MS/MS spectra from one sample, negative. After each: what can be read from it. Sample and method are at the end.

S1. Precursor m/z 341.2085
- Major (above 30% of base peak): 127.052 [C5H7N2O2-] 145.062 [C5H9N2O3- (C12H20O2 lost)] 341.208 [C17H29N2O5- precursor]
- Moderate (5-30%): 58.030 [C2H4NO-] 84.046 [C4H6NO-] 101.072 [C4H9N2O-] 109.041 [C5H5N2O-] 128.036 [C5H6NO3-] 182.155 [C11H20NO- (C6H9NO4 lost)] 249.197 [C15H25N2O- (C2H4O4 lost)] 261.197 [C16H25N2O- (CH4O4 lost)] 323.198 [C17H27N2O4- (H2O lost)]
- Minor (below 5%): 74.025 82.030 83.062 [C4H7N2-] 125.036 125.072 [C6H9N2O-] 165.128 250.200 279.208 [C16H27N2O2- (CH2O3 lost)]
Result: Likely formula C17H30N2O5 ([M-H]-, ion C17H29N2O5-). Likely class: Carboxylic acids and derivatives. Confidence 0.99. CE 27.5.

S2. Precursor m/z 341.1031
- Major (above 30% of base peak): 121.030 [C7H5O2-] 134.038 [C8H6O2-•] 149.025 [C8H5O3- (C11H12O3 lost)] 282.090 [C17H14O4-•] 341.103 [C19H17O6- precursor]
- Moderate (5-30%): 93.034 [C6H5O-] 135.046 [C8H7O2-] 149.061 [C9H9O2- (C10H8O4 lost)] 150.033 [C8H6O3-•] 164.048 [C9H8O3-•] 176.012 221.061 [C15H9O2- (C4H8O4 lost)] 233.061 [C16H9O2- (C3H8O4 lost)] 234.068 239.072 [C15H11O3- (C4H6O3 lost)] 250.064 [C16H10O3-•] 253.087 [C16H13O3- (C3H4O3 lost)] 254.095 261.077 [C14H13O5- (C5H4O lost)] 267.066 [C16H11O4- (C3H6O2 lost)] 283.093 297.113 [C18H17O4- (CO2 lost)]
- Minor (below 5%): 119.050 [C8H7O-] 132.022 147.045 148.017 165.056 205.066 [C15H9O- (C4H8O5 lost)] 222.068 223.076 235.076 [C16H11O2- (C3H6O4 lost)] 238.064 249.057 251.070 265.087 [C17H13O3- (C2H4O3 lost)] 326.079
Result: Ion formula C19H17O6-; adduct and structure open. Confidence 1.00. CE 27.5.

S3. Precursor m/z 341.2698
- Major (above 30% of base peak): 279.269 [C19H35O- (CH2O3 lost)] 341.270 [C20H37O4- precursor]
- Moderate (5-30%): 59.014 [C2H3O2-] 323.259 [C20H35O3- (H2O lost)]
- Minor (below 5%): 223.939 325.101
Result: Likely formula C20H38O4 ([M-H]-, ion C20H37O4-). Likely class: Fatty Acyls. Confidence 0.99. CE 27.5.
Ranked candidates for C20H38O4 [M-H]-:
Eicosanedioic acid, O=C(O)CCCCCCCCCCCCCCCCCCC(=O)O 0.29
2,6,10,14-tetramethylhexadecanedioic acid, CC(CCCC(C)CCCC(C)C(=O)O)CCCC(C)CC(=O)O 0.08
other 0.63

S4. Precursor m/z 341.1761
- Major (above 30% of base peak): 215.071 [C13H11O3- (C8H14O lost)] 243.066 [C14H11O4- (C7H14 lost)] 326.153 [C20H22O4-•] 341.176 [C21H25O4- precursor]
- Moderate (5-30%): 171.082 [C12H11O- (C9H14O3 lost)] 228.043 [C13H8O4-•] 242.059 [C14H10O4-•] 244.071 257.082 [C15H13O4- (C6H12 lost)] 258.090 [C15H14O4-•] 327.155
- Minor (below 5%): 59.014 [C2H3O2-] 61.988 71.014 [C3H3O2-] 89.025 [C3H5O3-] 137.024 149.025 [C8H5O3- (C13H20O lost)] 155.087 156.059 159.045 161.025 [C9H5O3- (C12H20O lost)] 172.089 173.061 184.053 187.077 [C12H11O2- (C9H14O2 lost)] 197.061 199.076 [C13H11O2- (C8H14O2 lost)] 200.048 201.056 [C12H9O3- (C9H16O lost)] 214.064 216.076 225.056 227.035 229.087 [C14H13O3- (C7H12O lost)] 311.129
Result: Likely formula C21H26O4 ([M-H]-, ion C21H25O4-). Confidence 0.99. CE 27.5.

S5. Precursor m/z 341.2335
- Major (above 30% of base peak): 171.103 [C9H15O3- (C10H18O2 lost)] 341.234 [C19H33O5- precursor]
- Moderate (5-30%): 84.022 97.029 [C5H5O2-] 99.045 [C5H7O2-]
- Minor (below 5%): 59.014 [C2H3O2-] 61.988 68.976 119.086 [C9H11-] 130.831 135.082 137.098 [C9H13O-] 172.105 184.012 199.987
Result: Likely formula C19H34O5 ([M-H]-, ion C19H33O5-). Confidence 0.98. CE 27.5.

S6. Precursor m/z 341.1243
- Major (above 30% of base peak): 57.035 [C3H5O-] 179.072 [C10H11O3- (C6H10O5 lost)]
- Moderate (5-30%): 121.030 [C7H5O2-] 135.045 [C8H7O2-] 161.025 [C9H5O3- (C7H16O5 lost)] 179.036 [C9H7O4- (C7H14O4 lost)]
- Minor (below 5%): 59.014 [C2H3O2-] 71.014 89.025 109.030 180.075
Result: Likely formula C16H22O8 ([M-H]-, ion C16H21O8-). Confidence 0.97. CE 27.5.
Ranked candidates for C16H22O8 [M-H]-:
Myzodendrone, CC(=O)CCc1ccc(O)c(OC2OC(CO)C(O)C(O)C2O)c1 0.10
CC(=O)CCc1ccc(OC2OC(CO)C(O)C(O)C2O)c(O)c1 0.06
other 0.84

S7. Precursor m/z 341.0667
- Major (above 30% of base peak): 295.025 341.067 [C18H13O7- precursor]
- Moderate (5-30%): 251.035 267.030 279.030
- Minor (below 5%): 209.060 211.040 213.056 223.040 224.049 225.055 237.056 239.035 240.042 250.027 253.050 [C15H9O4- (C3H4O3 lost)] 259.098 266.021 268.036 278.022 280.038 281.045 [C16H9O5- (C2H4O2 lost)] 294.018 296.029 311.056
Result: Ion formula C18H13O7-; adduct and structure open. Confidence 0.99. CE 27.5.

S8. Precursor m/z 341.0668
- Major (above 30% of base peak): 177.019 [C9H5O4- (C9H8O3 lost)] 189.019 341.067 [C18H13O7- precursor]
- Moderate (5-30%): 109.030 [C6H5O2-] 123.045 [C7H7O2-] 133.030 [C8H5O2-] 147.045 [C9H7O2- (C9H6O5 lost)] 151.040 [C8H7O3- (C10H6O4 lost)] 190.027 [C10H6O4-•] 191.035 [C10H7O4- (C8H6O3 lost)] 203.035 [C11H7O4- (C7H6O3 lost)] 216.006 217.014 219.030 [C11H7O5- (C7H6O2 lost)] 231.030 [C12H7O5- (C6H6O2 lost)] 281.046 [C16H9O5- (C2H4O2 lost)] 297.077 [C17H13O5- (CO2 lost)]
- Minor (below 5%): 89.040 95.050 119.050 121.030 145.030 149.024 150.032 159.045 161.025 [C9H5O3- (C9H8O4 lost)] 162.032 176.012 178.023 187.040 [C11H7O3- (C7H6O4 lost)] 188.048 218.021 227.071 229.087 232.037 323.056
Result: Ion formula C18H13O7-; adduct and structure open. Likely class: Flavonoids. Confidence 1.00. CE 27.5.

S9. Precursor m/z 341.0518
- Major (above 30% of base peak): 135.045 [C8H7O2-] 151.004 179.035 [C9H7O4- (C5H6O6 lost)] 341.051 [C14H13O10- precursor]
- Moderate (5-30%): 59.014 [C2H3O2-] 63.024 [C5H3-] 65.003 [C4HO-] 71.014 [C3H3O2-] 83.014 [C4H3O2-] 89.025 [C3H5O3-] 107.014 161.024 [C9H5O3- (C5H8O7 lost)] 169.014 [C7H5O5- (C7H8O5 lost)] 179.056 179.071 [C10H11O3- (C4H2O7 lost)] 313.057 [C13H13O9- (CO lost)]
- Minor (below 5%): 101.025 [C4H5O3-] 113.025 119.035 121.030 125.025 [C6H5O3-] 133.030 [C8H5O2-] 137.025 149.024 152.007 153.020 161.061 162.055 165.019 179.000 251.056 287.058
Result: Likely formula C14H14O10 ([M-H]-, ion C14H13O10-). Confidence 0.83. CE 27.5.

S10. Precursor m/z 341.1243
- Major (above 30% of base peak): 57.035 [C3H5O-] 121.030 [C7H5O2-] 179.072 [C10H11O3- (C6H10O5 lost)]
- Moderate (5-30%): 161.025 [C9H5O3- (C7H16O5 lost)] 180.075
- Minor (below 5%): 59.014 [C2H3O2-] 71.014 109.030 134.038 135.046 179.039 193.050
Result: Likely formula C16H22O8 ([M-H]-, ion C16H21O8-). Likely class: Organooxygen compounds. Confidence 0.98. CE 27.5.
Ranked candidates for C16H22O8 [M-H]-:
Myzodendrone, CC(=O)CCc1ccc(O)c(OC2OC(CO)C(O)C(O)C2O)c1 0.10
CC(=O)CCc1ccc(OC2OC(CO)C(O)C(O)C2O)c(O)c1 0.06
other 0.84

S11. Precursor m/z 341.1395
- Major (above 30% of base peak): 283.098 [C17H15O4- (C3H6O lost)] 311.093 [C18H15O5- (C2H6 lost)] 326.116 [C19H18O5-•] 341.139 [C20H21O5- precursor]
- Moderate (5-30%): 224.048 238.064 255.103 [C16H15O3- (C4H6O2 lost)] 266.059 295.097 [C18H15O4- (C2H6O lost)] 312.097 325.109 [C19H17O5- (CH4 lost)] 327.120
- Minor (below 5%): 145.030 239.108 [C16H15O2- (C4H6O3 lost)] 241.087 254.095 269.118 [C17H17O3- (C3H4O2 lost)] 270.125 282.089 284.101 294.089 296.104 297.113 [C18H17O4- (C2H4O lost)] 298.121 309.113 [C19H17O4- (CH4O lost)] 310.121
Result: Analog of 3-(3,4-dimethoxyphenyl)-6-hydroxy-4-methyl-2H-chromen-2-one (COc1ccc(-c2c(C)c3cc(O)ccc3oc2=O)cc1OC); mass difference +30.0470, +C2H6. So [M-H]- of C20H22O5. The formula is firmer than the structure. CE 27.5.

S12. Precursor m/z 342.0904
- Major (above 30% of base peak): 167.063 [C10H12Cl- (C9H5NO3 lost)]
- Moderate (5-30%): 126.996 [C6H4ClO-] 211.053 [C11H12ClO2- (C8H5NO lost)] 315.079 [C18H16ClO3- (HCN lost)]
- Minor (below 5%): 50.895 131.087 [C10H11-] 165.048 [C10H10Cl- (C9H7NO3 lost)] 168.066 184.010 199.987 342.087 [C19H17ClNO3- precursor]
Result: Likely formula C19H18ClNO3 ([M-H]-, ion C19H17ClNO3-). Confidence 0.98. CE 27.5.
Ranked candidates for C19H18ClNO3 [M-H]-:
CC(C)C(C(=O)OC(C#N)c1cccc(O)c1)c1ccc(Cl)cc1 0.47
other 0.53

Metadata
Organism listed for the study: Clematis chinensis
Mass spectrometer: Q Exactive
Dataset: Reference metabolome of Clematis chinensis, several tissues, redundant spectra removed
